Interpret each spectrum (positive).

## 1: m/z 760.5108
#1 (81.0703 2)
#2 (86.0967 3)
#3 (95.0857 3)
#4 (97.1013 2)
#5 (135.1169 2)
#6 (184.0729 100)
#7 (237.2201 2)
#8 (265.2524 3)
#9 (324.2535 2)
#10 (575.5023 64) C37H67O4+
#11 (577.4779 3)
[M+H]+ of PS 34:2, C40H74NO10P (rule-based lipid annotation). Observed at 500 s. Collision energy 25.

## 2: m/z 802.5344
#1 (86.0968 19) C5H12N+
#2 (146.9815 39) C2H5NaO4P+
#3 (184.0729 44)
#4 (311.2575 5) C19H35O3+
#5 (489.2372 3)
#6 (597.4865 9)
#7 (619.4680 100) C32H69NaO7P+
#8 (743.4601 47)
#9 (802.5318 42) C44H78NNaO8P+ (precursor)
C44H78NNaO8P+; most likely C44H78NO8P as [M+Na]+. No structure assigned. Class: Glycerophospholipids. Estimated probability 0.96. Observed at 500 s. Collision energy 25.

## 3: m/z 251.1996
#1 (81.0702 8) C6H9+
#2 (93.0702 8) C7H9+
#3 (95.0858 11) C7H11+
#4 (107.0857 8) C8H11+
#5 (109.1013 7) C8H13+
#6 (113.0963 7) C7H13O+
#7 (119.0855 7) C9H11+
#8 (121.1012 11) C9H13+
#9 (133.1011 9) C10H13+
#10 (135.0802 10) C9H11O+
#11 (135.1165 7) C10H15+
#12 (215.1790 21) C16H23+
#13 (233.1893 24) C16H25O+
#14 (251.2000 100) C16H27O2+ (precursor)
Ion formula C16H27O2+; adduct and structure open. Estimated probability 1.00. Observed at 497 s. Collision energy 25.

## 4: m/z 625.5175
#1 (81.0703 28) C6H9+
#2 (83.0860 18) C6H11+
#3 (91.0546 20) C7H7+
#4 (93.0702 19) C7H9+
#5 (95.0858 35) C7H11+
#6 (97.1014 15) C7H13+
#7 (109.1014 17) C8H13+
#8 (119.0856 22) C9H11+
#9 (121.1012 20) C9H13+
#10 (133.1011 15) C10H13+
#11 (135.1166 14) C10H15+
#12 (203.1789 18) C15H23+
#13 (339.2888 100) C21H39O3+
#14 (625.5178 91) C41H69O4+ (precursor)
Ion formula C41H69O4+; adduct and structure open. Class: Glycerolipids. Estimated probability 0.98. Observed at 504 s. Collision energy 25.

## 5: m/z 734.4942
#1 (81.0703 4) C6H9+
#2 (83.0860 4)
#3 (86.0968 3)
#4 (95.0858 5) C7H11+
#5 (109.1014 3)
#6 (184.0729 95)
#7 (185.0765 20)
#8 (186.0775 22)
#9 (187.0809 5)
#10 (237.2207 4) C16H29O+
#11 (239.2367 4) C16H31O+
#12 (313.2728 4)
#13 (324.2523 3)
#14 (549.4868 100) C35H65O4+
Lipid: PS 32:1 (C38H72NO10P, [M+H]+). Observed at 503 s. Collision energy 25.

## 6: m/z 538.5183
#1 (213.7649 1)
#2 (256.2629 28) C16H34NO+
#3 (264.2685 1)
#4 (274.2728 1)
#5 (282.2787 1)
#6 (299.0612 1)
#7 (300.2899 1) C18H38NO2+
#8 (301.0579 1)
#9 (309.2780 20)
#10 (520.5073 1)
#11 (538.5182 100) C34H68NO3+ (precursor)
Ion formula C34H68NO3+; adduct and structure open. Estimated probability 0.99. Observed at 502 s. Collision energy 25.
Structure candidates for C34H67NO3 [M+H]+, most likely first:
- CCCCCCCCC=CCCCCCCCC(=O)OCCN(CCO)CCCCCCCCCCCC (in silico) (0.13)
- not listed (0.87)

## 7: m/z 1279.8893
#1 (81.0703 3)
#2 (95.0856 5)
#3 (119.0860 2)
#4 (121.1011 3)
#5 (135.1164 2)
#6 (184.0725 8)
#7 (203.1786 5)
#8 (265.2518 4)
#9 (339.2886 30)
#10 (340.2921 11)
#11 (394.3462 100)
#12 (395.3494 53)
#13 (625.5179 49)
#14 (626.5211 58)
No annotation. Observed at 499 s. Collision energy 25.

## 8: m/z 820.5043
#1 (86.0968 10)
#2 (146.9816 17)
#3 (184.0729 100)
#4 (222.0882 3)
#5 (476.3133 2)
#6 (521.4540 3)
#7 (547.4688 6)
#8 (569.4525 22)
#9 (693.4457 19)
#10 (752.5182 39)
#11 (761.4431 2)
Not annotated. Observed at 499 s. Collision energy 25.

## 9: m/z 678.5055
#1 (86.0968 3)
#2 (184.0729 100) C5H15NO4P+
#3 (185.0765 9)
C36H73NO8P+; most likely C36H72NO8P as [M+H]+. No structure assigned. Class: Glycerophospholipids. Estimated probability 1.00. Observed at 502 s. Collision energy 25.

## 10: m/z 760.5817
#1 (81.0703 3)
#2 (83.0859 2)
#3 (86.0968 3)
#4 (95.0859 3)
#5 (97.1015 2)
#6 (109.1015 2)
#7 (121.1012 3)
#8 (135.1167 2)
#9 (184.0729 100) C5H15NO4P+
#10 (237.2210 2)
#11 (265.2520 3)
#12 (324.2525 2)
#13 (575.5023 59) C37H67O4+
#14 (760.5820 6) C42H83NO8P+ (precursor)
PC 34:1, C42H82NO8P, [M+H]+; phosphatidylcholine by its class-specific fragments. Observed at 501 s. Collision energy 25.

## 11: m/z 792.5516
#1 (86.0968 4) C5H12N+
#2 (184.0729 100) C5H15NO4P+
#3 (792.5588 4) C45H79NO8P+ (precursor)
Tentative composition C45H79NO8P+. Observed at 501 s. Collision energy 25.

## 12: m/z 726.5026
#1 (86.0968 19) C5H12N+
#2 (146.9815 55) C2H5NaO4P+
#3 (184.0729 100)
#4 (285.2422 2)
#5 (439.2202 2)
#6 (521.4561 19)
#7 (543.4373 55) C33H60NaO4+
#8 (667.4297 32) C35H65NaO8P+
#9 (726.5042 37) C38H74NNaO8P+ (precursor)
Ion formula C38H74NNaO8P+; adduct and structure open. Class: Glycerophospholipids. Estimated probability 0.98. Observed at 500 s. Collision energy 25.

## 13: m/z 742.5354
#1 (86.0968 4)
#2 (162.9553 3)
#3 (184.0729 100) C5H15NO4P+
#4 (683.4004 2)
#5 (742.5448 5) C41H77NO8P+ (precursor)
Ion formula C41H77NO8P+; adduct and structure open. Class: Glycerophospholipids. Estimated probability 0.99. Observed at 499 s. Collision energy 25.

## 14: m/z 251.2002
#1 (81.0703 10) C6H9+
#2 (93.0701 7) C7H9+
#3 (95.0858 11) C7H11+
#4 (107.0857 8) C8H11+
#5 (109.1012 7) C8H13+
#6 (113.0962 7) C7H13O+
#7 (121.1012 12) C9H13+
#8 (127.1116 7) C8H15O+
#9 (133.1010 8) C10H13+
#10 (135.0802 10) C9H11O+
#11 (135.1164 7) C10H15+
#12 (215.1790 22) C16H23+
#13 (233.1897 23) C16H25O+
#14 (251.2000 100) C16H27O2+ (precursor)
Ion formula C16H27O2+; adduct and structure open. Estimated probability 1.00. Observed at 504 s. Collision energy 25.

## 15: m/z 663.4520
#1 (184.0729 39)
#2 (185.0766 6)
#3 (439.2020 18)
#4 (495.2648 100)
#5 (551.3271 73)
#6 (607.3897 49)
Unknown. Observed at 497 s. Collision energy 25.

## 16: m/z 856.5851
#1 (86.0968 4) C5H12N+
#2 (124.9995 2)
#3 (184.0728 100) C5H15NO4P+
#4 (207.9978 5)
#5 (671.5003 2)
#6 (856.5966 5)
Level 3: PC 42:9 | C50H82NO8P | [M+H]+. Observed at 499 s. Collision energy 25.

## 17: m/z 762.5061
#1 (79.0547 3)
#2 (81.0703 6) C6H9+
#3 (86.0967 4) C5H12N+
#4 (91.0545 4) C7H7+
#5 (93.0702 4) C7H9+
#6 (95.0859 5) C7H11+
#7 (119.0855 3)
#8 (121.1012 4) C9H13+
#9 (131.0853 3)
#10 (135.1168 3)
#11 (184.0729 100) C5H15NO4P+
#12 (237.2209 3)
#13 (311.2579 4)
#14 (621.4861 84)
Ion formula C43H73NO8P+; adduct and structure open. Class: Glycerophospholipids. Estimated probability 1.00. Observed at 496 s. Collision energy 25.

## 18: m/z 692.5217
#1 (86.0968 2)
#2 (184.0729 100) C5H15NO4P+
#3 (692.5217 6) C37H75NO8P+ (precursor)
C37H75NO8P+; most likely C37H74NO8P as [M+H]+. No structure assigned. Class: Glycerophospholipids. Estimated probability 0.99. Observed at 498 s. Collision energy 25.

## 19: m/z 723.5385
#1 (86.0968 17) C5H12N+
#2 (146.9814 13) C2H5NaO4P+
#3 (184.0730 12)
#4 (500.4803 3)
#5 (540.4740 100) C34H63NNaO2+
#6 (664.4662 75) C36H68NNaO6P+
#7 (723.5386 36) C39H77N2NaO6P+ (precursor)
[M+Na]+ of SM 34:2;O2, C39H77N2O6P. Estimated probability 0.98. Observed at 501 s. Collision energy 25.

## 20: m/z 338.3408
#1 (81.0704 14) C6H9+
#2 (83.0859 19) C6H11+
#3 (95.0857 15) C7H11+
#4 (97.1014 23) C7H13+
#5 (109.1014 12) C8H13+
#6 (111.1168 12) C8H15+
#7 (121.1008 9) C9H13+
#8 (123.1168 8) C9H15+
#9 (135.1165 12) C10H15+
#10 (149.1323 10) C11H17+
#11 (163.1478 6) C12H19+
#12 (303.3038 22)
#13 (321.3148 27) C22H41O+
#14 (338.3410 100) C22H44NO+ (precursor)
Ion formula C22H44NO+; adduct and structure open. Class: Fatty Acyls. Possibly formed in the source. Estimated probability 1.00. Observed at 502 s. Collision energy 25.

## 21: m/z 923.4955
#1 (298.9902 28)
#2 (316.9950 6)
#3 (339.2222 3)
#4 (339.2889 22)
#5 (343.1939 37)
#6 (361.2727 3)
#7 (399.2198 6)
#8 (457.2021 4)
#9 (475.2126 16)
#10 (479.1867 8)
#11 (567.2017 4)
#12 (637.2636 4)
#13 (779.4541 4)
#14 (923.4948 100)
Unknown. Observed at 495 s. Collision energy 25.

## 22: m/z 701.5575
#1 (86.0968 3)
#2 (184.0728 100) C5H15NO4P+
C39H78N2O6P+; most likely C39H77N2O6P as [M+H]+. No structure assigned. Class: Sphingolipids. Estimated probability 1.00. Observed at 499 s. Collision energy 25.

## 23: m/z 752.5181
#1 (86.0968 30) C5H12N+
#2 (121.1013 2)
#3 (146.9815 97) C2H5NaO4P+
#4 (184.0730 64)
#5 (237.2201 3)
#6 (439.2204 5)
#7 (547.4712 32)
#8 (569.4528 100)
#9 (693.4449 65) C37H67NaO8P+
#10 (752.5175 71) C40H76NNaO8P+ (precursor)
C40H76NNaO8P+; most likely C40H76NO8P as [M+Na]+. No structure assigned. Class: Glycerophospholipids. Estimated probability 0.96. Observed at 499 s. Collision energy 25.

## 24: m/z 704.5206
#1 (86.0967 3)
#2 (184.0729 100) C5H15NO4P+
#3 (704.5206 6) C38H75NO8P+ (precursor)
[M+H]+ of PC 30:1, C38H74NO8P. Estimated probability 0.99. Observed at 503 s. Collision energy 25.

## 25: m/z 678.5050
#1 (86.0968 2)
#2 (184.0729 100) C5H15NO4P+
#3 (185.0765 5)
#4 (678.5037 4) C36H73NO8P+ (precursor)
C36H73NO8P+; most likely C36H72NO8P as [M+H]+. No structure assigned. Class: Glycerophospholipids. Estimated probability 1.00. Observed at 495 s. Collision energy 25.

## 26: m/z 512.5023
#1 (88.0759 1)
#2 (228.2316 17) C14H30NO+
#3 (246.2413 1)
#4 (256.2627 16)
#5 (274.2743 1) C16H36NO2+
#6 (283.2626 13) C18H35O2+
#7 (311.2937 13)
#8 (512.5026 100) C32H66NO3+ (precursor)
Ion formula C32H66NO3+; adduct and structure open. Estimated probability 0.94. Observed at 498 s. Collision energy 25.

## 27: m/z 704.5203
#1 (86.0968 2)
#2 (184.0729 100) C5H15NO4P+
#3 (704.5211 6) C38H75NO8P+ (precursor)
[M+H]+ of PC 30:1, C38H74NO8P. Estimated probability 0.99. Observed at 496 s. Collision energy 25.

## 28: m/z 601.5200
#1 (81.0703 20) C6H9+
#2 (83.0860 10) C6H11+
#3 (93.0702 5) C7H9+
#4 (95.0858 23) C7H11+
#5 (97.1014 8) C7H13+
#6 (107.0857 5) C8H11+
#7 (109.1013 14) C8H13+
#8 (121.1012 10) C9H13+
#9 (123.1169 8) C9H15+
#10 (135.1167 7) C10H15+
#11 (149.1324 5) C11H17+
#12 (263.2358 4)
#13 (265.2522 8) C18H33O+
#14 (601.5176 100) C39H69O4+ (precursor)
C39H69O4+; most likely C39H70O5 as [M+H-H2O]+. No structure assigned. Class: Glycerolipids. Estimated probability 0.95. Observed at 502 s. Collision energy 25.

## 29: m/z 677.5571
#1 (86.0968 2)
#2 (184.0729 100) C5H15NO4P+
C37H78N2O6P+; most likely C37H77N2O6P as [M+H]+. No structure assigned. Class: Sphingolipids. Estimated probability 0.93. Observed at 503 s. Collision energy 25.

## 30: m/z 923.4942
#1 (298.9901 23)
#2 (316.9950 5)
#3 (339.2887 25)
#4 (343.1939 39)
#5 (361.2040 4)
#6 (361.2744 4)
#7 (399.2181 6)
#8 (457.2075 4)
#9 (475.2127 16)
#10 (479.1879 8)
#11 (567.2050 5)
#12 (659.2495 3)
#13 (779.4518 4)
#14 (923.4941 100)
Unassigned. Observed at 503 s. Collision energy 25.

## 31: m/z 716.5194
#1 (86.0968 3)
#2 (184.0729 100) C5H15NO4P+
#3 (716.5222 4) C39H75NO8P+ (precursor)
C39H75NO8P+; most likely C39H74NO8P as [M+H]+. No structure assigned. Class: Glycerophospholipids. Estimated probability 0.96. Observed at 498 s. Collision energy 25.

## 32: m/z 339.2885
#1 (81.0703 7) C6H9+
#2 (83.0859 9) C6H11+
#3 (93.0700 2) C7H9+
#4 (95.0857 9) C7H11+
#5 (97.1014 6) C7H13+
#6 (107.0855 2) C8H11+
#7 (109.1013 6) C8H13+
#8 (111.1169 3) C8H15+
#9 (121.1011 5) C9H13+
#10 (123.1168 2) C9H15+
#11 (135.1167 5) C10H15+
#12 (149.1323 3) C11H17+
#13 (265.2521 3) C18H33O+
#14 (339.2887 100) C21H39O3+ (precursor)
Ion formula C21H39O3+; adduct and structure open. Class: Glycerolipids. Possibly formed in the source. Estimated probability 1.00. Observed at 498 s. Collision energy 25.

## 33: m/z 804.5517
#1 (86.0967 4) C5H12N+
#2 (184.0729 100) C5H15NO4P+
#3 (804.5494 5) C46H79NO8P+ (precursor)
C46H79NO8P+; most likely C46H78NO8P as [M+H]+. No structure assigned. Class: Glycerophospholipids. Estimated probability 0.98. Observed at 498 s. Collision energy 25.

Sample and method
Organism or sample type: Homo sapiens
Mass spectrometer: ABI Sciex 6600 TripleTOF
Material: Cultured cells
Genotype: wild type
Strain: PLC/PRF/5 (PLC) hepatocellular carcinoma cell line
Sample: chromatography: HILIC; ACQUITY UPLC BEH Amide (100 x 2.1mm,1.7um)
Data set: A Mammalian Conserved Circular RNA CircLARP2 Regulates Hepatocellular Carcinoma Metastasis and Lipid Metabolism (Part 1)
